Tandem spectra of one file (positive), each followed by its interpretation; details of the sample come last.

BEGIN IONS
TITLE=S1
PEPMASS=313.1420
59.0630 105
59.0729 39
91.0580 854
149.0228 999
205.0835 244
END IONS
No annotation. Eluted at 146 s.

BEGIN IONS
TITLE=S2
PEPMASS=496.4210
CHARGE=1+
89.0606 53
133.0857 181
177.1118 91
184.0726 28
195.1225 20
235.1481 34
239.1478 23
283.1754 807 C12H27O7+
331.1462 27
479.3932 156 C26H55O7+
496.4205 999 C26H58NO7+ (precursor)
END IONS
Likely formula C26H54O7 ([M+NH4]+, ion C26H58NO7+). Class: Organooxygen compounds. Eluted at 146 s.
Possible structures for C26H54O7 [M+NH4]+ (probability): 3,6,9,12,15,18-Hexaoxadotriacontan-1-ol, CCCCCCCCCCCCCCOCCOCCOCCOCCOCCOCCO (0.30) | CCCCCCCCCCCCC(C)OCCOCCOCCOCCOCCOCCO (in silico) (0.07) | something else (0.63)

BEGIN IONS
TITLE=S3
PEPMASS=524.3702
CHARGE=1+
86.0976 8
104.1081 50 C5H14NO+
124.9999 11
184.0736 298 C5H15NO4P+
258.1099 7
341.3046 16 C21H41O3+
457.3505 41
506.3606 117 C26H53NO6P+
522.6959 12
524.3697 999 C26H55NO7P+ (precursor)
END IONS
Lipid: LPC 18:0 (C26H54NO7P, [M+H]+). The spectrum gives chain length, not branching or attachment site. Eluted at 154 s.

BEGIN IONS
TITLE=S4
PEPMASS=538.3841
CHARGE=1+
104.1058 29
124.9986 33
149.0228 999 C8H5O3+
151.0966 132 C6H15O4+
167.0330 129 C8H7O4+
184.0722 303 C5H15NO4P+
191.0716 57 C11H11O3+
247.2377 42
279.1595 35
282.2795 204 C18H36NO+
304.2612 97
347.3090 43
353.2352 57
353.2643 255
356.2661 29
364.3472 44
391.2824 102 C24H39O4+
538.3831 868 C27H57NO7P+ (precursor)
END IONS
Fragments are those of a lysophosphatidylcholine. Mass fits LPC 19:0, C27H56NO7P, as [M+H]+. Eluted at 176 s.

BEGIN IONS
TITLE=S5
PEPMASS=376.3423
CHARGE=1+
57.0719 50
71.0873 36
95.0858 21
123.1165 30
249.2576 24
267.2668 226 C18H35O+
285.2771 57 C18H37O2+
298.3096 469 C19H40NO+
341.3044 999 C21H41O3+
359.3141 553 C21H43O4+
365.3241 245
376.3419 77 C21H46NO4+ (precursor)
END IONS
Composition C21H46NO4+; not identified further. Class: Glycerolipids. Eluted at 224 s.

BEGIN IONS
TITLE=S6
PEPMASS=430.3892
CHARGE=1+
156.1382 49 C9H18NO+
174.1484 148 C9H20NO2+
297.2782 166 C19H37O2+
412.3765 12 C25H50NO3+
413.3598 9 C25H49O4+
430.3883 999 C25H52NO4+ (precursor)
END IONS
Composition C25H52NO4+; not identified further. Class: Fatty Acyls. Eluted at 251 s.

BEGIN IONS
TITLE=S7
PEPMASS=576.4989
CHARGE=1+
137.1321 23
173.1327 28
174.1485 47 C9H20NO2+
195.1374 21
209.1525 28
223.1685 26
261.2219 31
279.2315 811 C18H31O2+
297.2786 110 C19H37O2+
375.3247 39
430.2451 47
430.3884 959 C25H52NO4+
447.3448 45 C28H47O4+
523.4498 57 C36H59O2+
531.2731 38
541.4609 131 C36H61O3+
559.4708 999 C36H63O4+
576.4962 707 C36H66NO4+ (precursor)
END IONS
Composition C36H66NO4+; not identified further. Eluted at 252 s.

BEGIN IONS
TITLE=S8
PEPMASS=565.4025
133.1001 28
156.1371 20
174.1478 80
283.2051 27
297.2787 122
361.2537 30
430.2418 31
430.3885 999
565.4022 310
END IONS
Unassigned. Eluted at 262 s.

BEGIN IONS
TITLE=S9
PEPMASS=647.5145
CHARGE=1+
184.0725 750 C5H15NO4P+
383.3674 24
562.4215 62 C30H61NO6P+
563.4896 27
580.4314 868
580.5160 19
647.5089 999 C35H72N2O6P+ (precursor)
END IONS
Level 3: SM 30:1;O2 | C35H71N2O6P | [M+H]+. Eluted at 268 s.

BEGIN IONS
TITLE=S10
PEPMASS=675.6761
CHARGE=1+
303.3050 70 C22H39+
321.3160 161 C22H41O+
338.3419 999 C22H44NO+
360.3240 32
675.6752 473 C44H87N2O2+ (precursor)
END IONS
Composition C44H87N2O2+; not identified further. Class: Fatty Acyls. Eluted at 272 s.

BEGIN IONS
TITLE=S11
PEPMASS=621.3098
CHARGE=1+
215.1424 12 C15H19O+
223.0516 43 C11H12O3P+
241.0626 6
271.2054 28 C19H27O+
279.1145 41 C15H20O3P+
297.1249 6
335.1775 43
397.0589 13 C17H19O7P2+
433.1537 19 C19H31O7P2+
453.1223 71 C21H27O7P2+
509.1853 241 C25H35O7P2+
549.4080 6
565.2476 153 C29H43O7P2+
569.2426 6
619.3224 6
621.3098 999 C33H51O7P2+ (precursor)
END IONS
Likely formula C33H50O7P2 ([M+H]+, ion C33H51O7P2+). Class: Benzene and substituted derivatives. Eluted at 280 s.
Possible structures for C33H50O7P2 [M+H]+ (probability): CC(C)(C)c1ccc(OP2OCC3(CO2)COP(=O)(Oc2ccc(C(C)(C)C)cc2C(C)(C)C)OC3)c(C(C)(C)C)c1 (0.30) | CC(C)(C)c1ccc(OP2(=O)OCC3(CO2)COP(=O)(c2ccc(C(C)(C)C)cc2C(C)(C)C)OC3)c(C(C)(C)C)c1 (in silico) (0.04) | something else (0.66)

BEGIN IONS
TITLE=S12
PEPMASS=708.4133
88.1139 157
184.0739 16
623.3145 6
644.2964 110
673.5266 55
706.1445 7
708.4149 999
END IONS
No annotation. Eluted at 288 s.

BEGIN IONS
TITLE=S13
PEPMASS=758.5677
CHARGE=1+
184.0727 336 C5H15NO4P+
301.1411 20
352.3582 44 C23H46NO+
413.2656 445
449.3367 177 C24H50O5P+
515.4608 23 C31H64O3P+
639.4548 35
697.5197 15
698.5276 187 C40H75O7P+•
758.5667 999 C42H81NO8P+ (precursor)
END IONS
Lipid: PC 34:2 (C42H80NO8P, [M+H]+). Eluted at 315 s.

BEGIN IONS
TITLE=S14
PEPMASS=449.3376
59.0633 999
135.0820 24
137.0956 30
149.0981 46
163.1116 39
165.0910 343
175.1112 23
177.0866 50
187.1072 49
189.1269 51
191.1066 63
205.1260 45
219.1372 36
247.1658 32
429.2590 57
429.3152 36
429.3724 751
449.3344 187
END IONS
No annotation. Eluted at 334 s.

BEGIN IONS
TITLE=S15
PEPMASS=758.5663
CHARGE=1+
184.0734 371 C5H15NO4P+
512.4656 85 C31H62NO4+
528.4744 81
566.4890 146 C31H69NO5P+
652.4651 133
690.4788 187
711.5374 477 C41H76O7P+
721.5792 449
749.5532 653
758.5656 999 C42H81NO8P+ (precursor)
END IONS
PC 34:2, C42H80NO8P, [M+H]+; phosphatidylcholine by its class-specific fragments. Sum composition; the individual chains are not resolved. Eluted at 340 s.

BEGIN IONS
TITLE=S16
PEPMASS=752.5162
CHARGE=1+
146.9809 29 C2H5NaO4P+
184.0732 8
547.4673 26
569.4519 110
693.4428 127 C37H67NaO8P+
750.1012 7
752.5185 999 C40H76NNaO8P+ (precursor)
END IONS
Likely formula C40H76NO8P ([M+Na]+, ion C40H76NNaO8P+). Class: Glycerophospholipids. Eluted at 347 s.

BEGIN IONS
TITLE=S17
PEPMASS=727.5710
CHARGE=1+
184.0738 999 C5H15NO4P+
689.5571 763 C38H78N2O6P+
697.5662 28
715.5732 730
727.5728 574 C41H80N2O6P+ (precursor)
END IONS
Fragments are those of a sphingomyelin. Mass fits SM 36:3;O2, C41H79N2O6P, as [M+H]+. Eluted at 350 s.

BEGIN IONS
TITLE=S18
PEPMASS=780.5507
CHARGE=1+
184.0739 196 C5H15NO4P+
715.5748 6
727.5708 7
753.5225 6
756.5538 154
768.5562 21
778.0597 5
780.5521 999 C44H79NO8P+ (precursor)
END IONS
Fragments are those of a phosphatidylcholine. Mass fits PC 36:5, C44H78NO8P, as [M+H]+. Only the total of carbons and double bonds is known. Eluted at 350 s.

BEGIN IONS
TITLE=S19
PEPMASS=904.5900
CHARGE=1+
520.5067 35
603.5320 121 C39H71O4+
627.5343 455 C41H71O4+
844.6111 71
862.6222 64
884.6052 999
887.5617 74 C47H84O13P+
904.5895 93 C47H87NO13P+ (precursor)
END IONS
Lipid: PI 38:4 (C47H83O13P, [M+NH4]+). Only the total of carbons and double bonds is known. Eluted at 351 s.

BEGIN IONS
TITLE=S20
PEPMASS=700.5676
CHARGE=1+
119.0856 41 C9H11+
120.0872 24
252.2684 54 C17H34N+
264.2685 539 C18H34N+
282.2795 62 C18H36NO+
490.4984 29
502.4957 128 C34H64NO+
504.5101 31
520.5081 487 C34H66NO2+
538.5192 79 C34H68NO3+
682.5600 999 C40H76NO7+
683.4753 223
700.5702 416 C40H78NO8+ (precursor)
END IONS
hexosylceramide; HexCer 18:1;O2/16:0; C40H77NO8; [M+H]+. Eluted at 374 s.

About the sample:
Organism: Homo sapiens
This injection: material: plasma
Title: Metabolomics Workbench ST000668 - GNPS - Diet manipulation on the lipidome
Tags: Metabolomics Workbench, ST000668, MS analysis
